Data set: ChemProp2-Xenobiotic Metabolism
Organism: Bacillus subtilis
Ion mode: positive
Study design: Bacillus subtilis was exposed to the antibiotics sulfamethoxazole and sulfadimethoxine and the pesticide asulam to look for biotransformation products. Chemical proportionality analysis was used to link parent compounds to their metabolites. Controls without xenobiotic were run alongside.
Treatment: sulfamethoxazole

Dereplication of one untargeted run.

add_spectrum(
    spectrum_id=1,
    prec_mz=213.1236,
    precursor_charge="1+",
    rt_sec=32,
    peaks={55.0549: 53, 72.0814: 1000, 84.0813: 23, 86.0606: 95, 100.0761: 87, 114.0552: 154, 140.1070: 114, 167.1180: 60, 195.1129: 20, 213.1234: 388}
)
C10H17N2O3+; most likely C10H16N2O3 as [M+H]+. No structure assigned. Class: Carboxylic acids and derivatives.
Possible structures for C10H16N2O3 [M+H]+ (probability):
CC(C)C1NC(=O)C2C(O)CCN2C1=O 18%
staphyloamide B, CC(C)C1NC(=O)C2(O)CCCN2C1=O 11%
CC(C)C1NC(=O)C2CC(O)CN2C1=O 10%
something else 61%
Assigned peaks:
55.0549 = C4H7+
72.0814 = C4H10N+
86.0606 = C4H8NO+
100.0761 = C5H10NO+
114.0552 = C5H8NO2+
140.1070 = C8H14NO+
167.1180 = C9H15N2O+
213.1234 = C10H17N2O3+ (precursor)

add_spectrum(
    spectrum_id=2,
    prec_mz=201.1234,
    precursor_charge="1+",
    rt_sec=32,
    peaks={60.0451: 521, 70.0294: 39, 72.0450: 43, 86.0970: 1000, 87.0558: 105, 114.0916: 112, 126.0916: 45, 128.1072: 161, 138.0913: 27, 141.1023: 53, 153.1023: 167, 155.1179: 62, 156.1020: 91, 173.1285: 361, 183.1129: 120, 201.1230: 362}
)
C9H17N2O3+; most likely C9H16N2O3 as [M+H]+. No structure assigned.
Possible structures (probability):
CC(C)CC1N=C(O)C(CO)N=C1O as [M+H]+ 30%
Cyclo-(Ile-Ser), CCC(C)C1NC(=O)C(CO)NC1=O as [M+H]+ 14%
Serylleucine, CC(C)CC(NC(=O)C(N)CO)C(=O)O as [M+H-H2O]+ 5%
something else 51%
Assigned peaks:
60.0451 = C2H6NO+
72.0450 = C3H6NO+
86.0970 = C5H12N+
87.0558 = C3H7N2O+
114.0916 = C6H12NO+
126.0916 = C7H12NO+
128.1072 = C7H14NO+
141.1023 = C7H13N2O+
153.1023 = C8H13N2O+
155.1179 = C8H15N2O+
156.1020 = C8H14NO2+
173.1285 = C8H17N2O2+
183.1129 = C9H15N2O2+
201.1230 = C9H17N2O3+ (precursor)

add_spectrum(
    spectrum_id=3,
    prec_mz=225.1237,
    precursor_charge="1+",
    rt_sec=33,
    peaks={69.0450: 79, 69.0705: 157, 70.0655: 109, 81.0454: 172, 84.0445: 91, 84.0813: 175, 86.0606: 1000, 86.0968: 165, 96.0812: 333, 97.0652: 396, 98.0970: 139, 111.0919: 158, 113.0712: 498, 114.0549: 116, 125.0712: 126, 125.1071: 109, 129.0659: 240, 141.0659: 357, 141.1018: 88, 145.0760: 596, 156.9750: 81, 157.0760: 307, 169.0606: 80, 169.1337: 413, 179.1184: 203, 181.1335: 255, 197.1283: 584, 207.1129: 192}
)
Composition C11H17N2O3+; not identified further.
Assigned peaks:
69.0450 = C3H5N2+
69.0705 = C5H9+
70.0655 = C4H8N+
81.0454 = C4H5N2+
84.0445 = C4H6NO+
84.0813 = C5H10N+
86.0606 = C4H8NO+
86.0968 = C5H12N+
96.0812 = C6H10N+
97.0652 = C6H9O+
98.0970 = C6H12N+
111.0919 = C6H11N2+
113.0712 = C5H9N2O+
114.0549 = C5H8NO2+
125.0712 = C6H9N2O+
125.1071 = C7H13N2+
129.0659 = C5H9N2O2+
141.0659 = C6H9N2O2+
141.1018 = C7H13N2O+
145.0760 = C9H9N2+
157.0760 = C10H9N2+
169.0606 = C7H9N2O3+
169.1337 = C9H17N2O+
179.1184 = C10H15N2O+
181.1335 = C10H17N2O+
197.1283 = C10H17N2O2+
207.1129 = C11H15N2O2+

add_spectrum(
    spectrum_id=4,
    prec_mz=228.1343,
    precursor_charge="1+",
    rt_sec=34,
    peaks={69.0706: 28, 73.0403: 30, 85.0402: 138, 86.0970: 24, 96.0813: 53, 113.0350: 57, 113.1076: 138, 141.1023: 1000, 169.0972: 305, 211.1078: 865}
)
C10H18N3O3+; most likely C10H17N3O3 as [M+H]+. No structure assigned.
Possible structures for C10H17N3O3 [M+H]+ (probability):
Cordycedipeptide A, CCC(C)C1NC(=O)C(CC(N)=O)NC1=O 39%
CC(C)CC1NC(=O)C(CC(N)=O)NC1=O 20%
something else 41%
Assigned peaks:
85.0402 = C3H5N2O+
96.0813 = C6H10N+
113.0350 = C4H5N2O2+
113.1076 = C6H13N2+
141.1023 = C7H13N2O+
169.0972 = C8H13N2O2+
211.1078 = C10H15N2O3+

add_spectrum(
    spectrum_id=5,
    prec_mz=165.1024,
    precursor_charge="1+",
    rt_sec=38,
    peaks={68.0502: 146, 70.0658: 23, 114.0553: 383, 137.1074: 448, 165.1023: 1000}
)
Composition C9H13N2O+; not identified further.
Assigned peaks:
68.0502 = C4H6N+
70.0658 = C4H8N+
137.1074 = C8H13N2+
165.1023 = C9H13N2O+ (precursor)

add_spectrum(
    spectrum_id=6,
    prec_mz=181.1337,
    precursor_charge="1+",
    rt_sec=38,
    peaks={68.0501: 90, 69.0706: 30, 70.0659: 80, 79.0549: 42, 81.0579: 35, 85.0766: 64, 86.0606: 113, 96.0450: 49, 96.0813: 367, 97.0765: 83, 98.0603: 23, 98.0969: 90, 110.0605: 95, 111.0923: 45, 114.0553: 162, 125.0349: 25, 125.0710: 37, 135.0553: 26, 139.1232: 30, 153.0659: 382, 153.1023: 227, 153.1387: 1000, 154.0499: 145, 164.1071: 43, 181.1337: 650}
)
Composition C10H17N2O+; not identified further.
Assigned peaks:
68.0501 = C4H6N+
70.0659 = C4H8N+
79.0549 = C6H7+
85.0766 = C4H9N2+
86.0606 = C4H8NO+
96.0450 = C5H6NO+
96.0813 = C6H10N+
97.0765 = C5H9N2+
98.0969 = C6H12N+
110.0605 = C6H8NO+
111.0923 = C6H11N2+
153.1023 = C8H13N2O+
153.1387 = C9H17N2+
164.1071 = C10H14NO+
181.1337 = C10H17N2O+ (precursor)

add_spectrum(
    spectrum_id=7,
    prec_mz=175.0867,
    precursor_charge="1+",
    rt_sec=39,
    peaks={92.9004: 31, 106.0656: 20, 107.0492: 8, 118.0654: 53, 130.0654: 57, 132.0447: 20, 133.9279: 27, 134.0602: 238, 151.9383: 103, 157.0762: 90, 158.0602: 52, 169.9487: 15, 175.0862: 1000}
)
Composition C10H11N2O+; not identified further.
Assigned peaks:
106.0656 = C7H8N+
118.0654 = C8H8N+
130.0654 = C9H8N+
132.0447 = C8H6NO+
134.0602 = C8H8NO+
157.0762 = C10H9N2+
158.0602 = C10H8NO+
175.0862 = C10H11N2O+ (precursor)

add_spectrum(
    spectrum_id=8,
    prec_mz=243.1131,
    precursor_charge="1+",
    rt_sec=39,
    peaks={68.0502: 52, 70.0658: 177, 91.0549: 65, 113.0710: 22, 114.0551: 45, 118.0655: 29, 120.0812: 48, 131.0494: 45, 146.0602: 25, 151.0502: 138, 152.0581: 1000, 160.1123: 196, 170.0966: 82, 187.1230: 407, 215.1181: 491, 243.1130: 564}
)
Composition C14H15N2O2+; not identified further.
Assigned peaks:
68.0502 = C4H6N+
70.0658 = C4H8N+
91.0549 = C7H7+
114.0551 = C5H8NO2+
120.0812 = C8H10N+
131.0494 = C9H7O+
151.0502 = C7H7N2O2+
152.0581 = C7H8N2O2+•
160.1123 = C11H14N+
170.0966 = C12H12N+
187.1230 = C12H15N2+
215.1181 = C13H15N2O+
243.1130 = C14H15N2O2+ (precursor)

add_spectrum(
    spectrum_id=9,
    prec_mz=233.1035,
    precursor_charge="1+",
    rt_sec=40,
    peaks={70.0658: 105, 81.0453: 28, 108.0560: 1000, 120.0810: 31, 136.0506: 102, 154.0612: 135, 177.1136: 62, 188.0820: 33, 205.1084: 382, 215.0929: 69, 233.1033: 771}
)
C11H13N4O2+; most likely C11H12N4O2 as [M+H]+. No structure assigned.
Possible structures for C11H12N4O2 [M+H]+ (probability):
O=C1C(=Cc2cnc[nH]2)N=C(O)C2CCCN12 (in silico) 21%
something else 79%
Assigned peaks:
70.0658 = C4H8N+
108.0560 = C5H6N3+
136.0506 = C6H6N3O+
154.0612 = C6H8N3O2+
205.1084 = C10H13N4O+
215.0929 = C11H11N4O+
233.1033 = C11H13N4O2+ (precursor)

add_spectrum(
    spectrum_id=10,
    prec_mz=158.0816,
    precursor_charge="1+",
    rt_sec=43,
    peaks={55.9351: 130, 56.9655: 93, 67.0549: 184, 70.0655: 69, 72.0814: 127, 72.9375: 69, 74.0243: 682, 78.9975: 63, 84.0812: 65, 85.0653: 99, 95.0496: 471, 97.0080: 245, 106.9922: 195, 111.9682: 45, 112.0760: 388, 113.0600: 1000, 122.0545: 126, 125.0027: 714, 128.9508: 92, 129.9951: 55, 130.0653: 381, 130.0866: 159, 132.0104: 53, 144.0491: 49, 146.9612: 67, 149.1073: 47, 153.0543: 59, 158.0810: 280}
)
Composition C7H12NO3+; not identified further.
Assigned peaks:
67.0549 = C5H7+
70.0655 = C4H8N+
72.0814 = C4H10N+
74.0243 = C2H4NO2+
84.0812 = C5H10N+
85.0653 = C5H9O+
95.0496 = C6H7O+
112.0760 = C6H10NO+
113.0600 = C6H9O2+
130.0866 = C6H12NO2+
158.0810 = C7H12NO3+ (precursor)

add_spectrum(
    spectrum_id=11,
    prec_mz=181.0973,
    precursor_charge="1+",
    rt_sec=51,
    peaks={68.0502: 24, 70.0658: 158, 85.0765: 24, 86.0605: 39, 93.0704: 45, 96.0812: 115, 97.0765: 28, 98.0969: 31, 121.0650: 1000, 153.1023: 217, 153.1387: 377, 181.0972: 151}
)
Composition C9H13N2O2+; not identified further.
Assigned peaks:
70.0658 = C4H8N+
93.0704 = C7H9+
96.0812 = C6H10N+
121.0650 = C8H9O+
153.1023 = C8H13N2O+
181.0972 = C9H13N2O2+ (precursor)

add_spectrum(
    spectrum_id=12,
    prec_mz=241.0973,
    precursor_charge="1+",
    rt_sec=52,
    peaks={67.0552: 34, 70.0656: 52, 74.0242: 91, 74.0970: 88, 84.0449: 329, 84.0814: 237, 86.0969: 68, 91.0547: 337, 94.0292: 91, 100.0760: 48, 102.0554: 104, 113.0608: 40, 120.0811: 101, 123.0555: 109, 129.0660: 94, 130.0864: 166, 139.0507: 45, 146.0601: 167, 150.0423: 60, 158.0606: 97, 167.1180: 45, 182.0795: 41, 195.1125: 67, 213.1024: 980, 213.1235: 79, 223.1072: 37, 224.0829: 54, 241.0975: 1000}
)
Composition C14H13N2O2+; not identified further.
Assigned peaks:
70.0656 = C4H8N+
74.0242 = C2H4NO2+
84.0449 = C4H6NO+
91.0547 = C7H7+
94.0292 = C5H4NO+
102.0554 = C4H8NO2+
113.0608 = C6H9O2+
120.0811 = C8H10N+
123.0555 = C6H7N2O+
139.0507 = C6H7N2O2+
146.0601 = C9H8NO+
158.0606 = C10H8NO+
213.1024 = C13H13N2O+
241.0975 = C14H13N2O2+ (precursor)

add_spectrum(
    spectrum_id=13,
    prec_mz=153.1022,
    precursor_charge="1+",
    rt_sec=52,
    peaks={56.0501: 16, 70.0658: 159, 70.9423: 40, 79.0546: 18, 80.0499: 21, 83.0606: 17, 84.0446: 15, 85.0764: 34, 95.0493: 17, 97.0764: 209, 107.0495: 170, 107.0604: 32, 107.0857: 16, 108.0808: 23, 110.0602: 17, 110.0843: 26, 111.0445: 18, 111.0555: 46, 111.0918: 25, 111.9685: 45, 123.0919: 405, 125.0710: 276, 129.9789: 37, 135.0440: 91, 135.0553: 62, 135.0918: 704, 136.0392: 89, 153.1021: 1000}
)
Composition C8H13N2O+; not identified further.
Assigned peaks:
70.0658 = C4H8N+
85.0764 = C4H9N2+
97.0764 = C5H9N2+
107.0495 = C7H7O+
107.0604 = C6H7N2+
111.0555 = C5H7N2O+
123.0919 = C7H11N2+
125.0710 = C6H9N2O+
135.0918 = C8H11N2+
153.1021 = C8H13N2O+ (precursor)

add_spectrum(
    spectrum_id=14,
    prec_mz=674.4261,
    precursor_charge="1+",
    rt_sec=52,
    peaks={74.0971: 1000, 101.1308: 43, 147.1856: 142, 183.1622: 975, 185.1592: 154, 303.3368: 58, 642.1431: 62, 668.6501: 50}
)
Unknown.

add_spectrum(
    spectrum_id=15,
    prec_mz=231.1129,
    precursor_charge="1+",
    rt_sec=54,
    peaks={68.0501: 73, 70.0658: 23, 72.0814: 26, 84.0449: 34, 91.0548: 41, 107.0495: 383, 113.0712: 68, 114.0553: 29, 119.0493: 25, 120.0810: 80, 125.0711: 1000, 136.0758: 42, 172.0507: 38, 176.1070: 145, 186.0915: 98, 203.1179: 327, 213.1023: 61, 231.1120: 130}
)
Composition C13H15N2O2+; not identified further. May be an in-source fragment.
Assigned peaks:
68.0501 = C4H6N+
91.0548 = C7H7+
107.0495 = C7H7O+
113.0712 = C5H9N2O+
120.0810 = C8H10N+
125.0711 = C6H9N2O+
136.0758 = C8H10NO+
176.1070 = C11H14NO+
186.0915 = C12H12NO+
203.1179 = C12H15N2O+
213.1023 = C13H13N2O+
231.1120 = C13H15N2O2+ (precursor)

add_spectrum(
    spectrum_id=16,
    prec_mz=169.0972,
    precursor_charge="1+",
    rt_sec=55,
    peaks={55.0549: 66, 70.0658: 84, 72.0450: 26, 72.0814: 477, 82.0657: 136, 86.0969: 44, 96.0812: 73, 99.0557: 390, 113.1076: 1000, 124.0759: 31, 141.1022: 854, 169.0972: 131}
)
Composition C8H13N2O2+; not identified further.
Assigned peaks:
55.0549 = C4H7+
70.0658 = C4H8N+
72.0814 = C4H10N+
82.0657 = C5H8N+
86.0969 = C5H12N+
96.0812 = C6H10N+
99.0557 = C4H7N2O+
113.1076 = C6H13N2+
141.1022 = C7H13N2O+
169.0972 = C8H13N2O2+ (precursor)

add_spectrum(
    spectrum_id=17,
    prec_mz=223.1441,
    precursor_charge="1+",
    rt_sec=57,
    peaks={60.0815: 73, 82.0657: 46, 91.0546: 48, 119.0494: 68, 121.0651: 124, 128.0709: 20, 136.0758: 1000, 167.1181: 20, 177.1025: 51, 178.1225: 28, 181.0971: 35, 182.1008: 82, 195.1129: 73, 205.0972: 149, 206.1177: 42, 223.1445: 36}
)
Composition C12H19N2O2+; not identified further.
Assigned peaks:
60.0815 = C3H10N+
82.0657 = C5H8N+
91.0546 = C7H7+
119.0494 = C8H7O+
121.0651 = C8H9O+
136.0758 = C8H10NO+
177.1025 = C10H13N2O+
195.1129 = C10H15N2O2+
206.1177 = C12H16NO2+
223.1445 = C12H19N2O2+ (precursor)

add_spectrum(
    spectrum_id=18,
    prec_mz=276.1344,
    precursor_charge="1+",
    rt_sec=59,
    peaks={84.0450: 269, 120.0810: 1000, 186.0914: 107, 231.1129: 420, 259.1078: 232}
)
Composition C14H18N3O3+; not identified further.
Possible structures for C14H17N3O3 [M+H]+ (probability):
Cyclo(S-Phe-S-Gln), NC(=O)CCC1NC(=O)C(Cc2ccccc2)NC1=O 30%
something else 70%
Assigned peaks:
84.0450 = C4H6NO+
120.0810 = C8H10N+
186.0914 = C12H12NO+
231.1129 = C13H15N2O2+
259.1078 = C14H15N2O3+

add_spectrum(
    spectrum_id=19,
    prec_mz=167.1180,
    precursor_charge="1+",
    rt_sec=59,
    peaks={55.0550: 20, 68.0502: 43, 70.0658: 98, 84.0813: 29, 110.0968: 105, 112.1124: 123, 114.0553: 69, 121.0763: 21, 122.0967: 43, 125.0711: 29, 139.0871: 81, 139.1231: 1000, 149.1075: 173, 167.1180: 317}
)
Composition C9H15N2O+; not identified further.
Assigned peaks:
68.0502 = C4H6N+
70.0658 = C4H8N+
110.0968 = C7H12N+
112.1124 = C7H14N+
122.0967 = C8H12N+
139.0871 = C7H11N2O+
139.1231 = C8H15N2+
149.1075 = C9H13N2+
167.1180 = C9H15N2O+ (precursor)

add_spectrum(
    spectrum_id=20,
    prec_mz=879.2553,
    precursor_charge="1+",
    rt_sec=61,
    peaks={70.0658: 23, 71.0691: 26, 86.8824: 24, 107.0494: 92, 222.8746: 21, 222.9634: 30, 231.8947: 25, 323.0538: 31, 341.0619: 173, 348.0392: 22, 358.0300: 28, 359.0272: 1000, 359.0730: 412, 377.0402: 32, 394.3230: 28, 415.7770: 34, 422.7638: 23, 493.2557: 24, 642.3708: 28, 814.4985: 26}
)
Unassigned.

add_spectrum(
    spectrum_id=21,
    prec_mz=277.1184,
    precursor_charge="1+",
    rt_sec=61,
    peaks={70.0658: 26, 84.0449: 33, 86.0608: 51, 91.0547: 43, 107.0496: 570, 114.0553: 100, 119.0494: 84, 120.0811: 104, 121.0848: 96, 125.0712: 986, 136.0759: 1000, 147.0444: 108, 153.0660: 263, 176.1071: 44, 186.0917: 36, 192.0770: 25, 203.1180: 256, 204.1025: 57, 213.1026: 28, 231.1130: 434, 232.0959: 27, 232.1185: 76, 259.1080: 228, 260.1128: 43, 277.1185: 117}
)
C14H17N2O4+; most likely C14H16N2O4 as [M+H]+. No structure assigned.
Assigned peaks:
86.0608 = C4H8NO+
91.0547 = C7H7+
107.0496 = C7H7O+
114.0553 = C5H8NO2+
119.0494 = C8H7O+
120.0811 = C8H10N+
125.0712 = C6H9N2O+
136.0759 = C8H10NO+
147.0444 = C9H7O2+
153.0660 = C7H9N2O2+
176.1071 = C11H14NO+
203.1180 = C12H15N2O+
204.1025 = C12H14NO2+
231.1130 = C13H15N2O2+
259.1080 = C14H15N2O3+
277.1185 = C14H17N2O4+ (precursor)

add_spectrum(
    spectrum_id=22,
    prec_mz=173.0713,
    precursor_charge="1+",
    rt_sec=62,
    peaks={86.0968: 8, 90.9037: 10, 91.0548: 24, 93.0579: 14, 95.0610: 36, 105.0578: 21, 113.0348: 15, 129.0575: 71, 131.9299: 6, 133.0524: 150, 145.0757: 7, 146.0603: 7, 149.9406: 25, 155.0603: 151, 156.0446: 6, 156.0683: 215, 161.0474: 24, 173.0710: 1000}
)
Composition C10H9N2O+; not identified further.
Assigned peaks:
91.0548 = C7H7+
129.0575 = C9H7N+•
133.0524 = C8H7NO+•
155.0603 = C10H7N2+
156.0683 = C10H8N2+•
173.0710 = C10H9N2O+ (precursor)
